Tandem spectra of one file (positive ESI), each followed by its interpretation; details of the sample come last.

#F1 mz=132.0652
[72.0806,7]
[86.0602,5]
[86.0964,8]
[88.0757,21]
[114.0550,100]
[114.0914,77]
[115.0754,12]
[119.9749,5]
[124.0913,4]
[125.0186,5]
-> Ion C5H10NO3+, likely [M+H]+ of C5H9NO3; structure open. Confidence 0.95. Elutes at 5.8 min.
Structure candidates for C5H9NO3 [M+H]+, most likely first: glutaramic acid, NC(=O)CCCC(=O)O: 0.11; other: 0.89
Peaks: 114.0550 = C5H8NO2+ loss of H2O; 88.0757 = C4H10NO+ loss of CO2; 86.0602 = C4H8NO+ loss of CH2O2

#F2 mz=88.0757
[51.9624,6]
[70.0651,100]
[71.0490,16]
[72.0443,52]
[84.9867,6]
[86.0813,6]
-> Ion C4H10NO+, likely [M+H]+ of C4H9NO; structure open. Confidence 0.82. Elutes at 5.9 min.
Peaks: 72.0443 = C3H6NO+ loss of CH4; 71.0490 = C4H7O+ loss of NH3; 70.0651 = C4H8N+ loss of H2O

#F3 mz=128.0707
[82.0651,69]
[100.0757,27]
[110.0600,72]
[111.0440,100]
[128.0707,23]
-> The ion is C6H10NO2+. Confidence 1.00. Elutes at 5.9 min.
Peaks: 128.0707 = precursor; 111.0440 = C6H7O2+ loss of NH3; 110.0600 = C6H8NO+ loss of H2O; 100.0757 = C5H10NO+ loss of CO; 82.0651 = C5H8N+ loss of CH2O2

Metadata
Source given for the study: environmental samples
Acquired on: LTQ Orbitrap Velos Pro
Microcosm type: abiotic
Material: stream water
Treatment: DBNPA biocide
Setting: Laurel stream
Health: hydraulic fracturing impacted
Time: day 0
Data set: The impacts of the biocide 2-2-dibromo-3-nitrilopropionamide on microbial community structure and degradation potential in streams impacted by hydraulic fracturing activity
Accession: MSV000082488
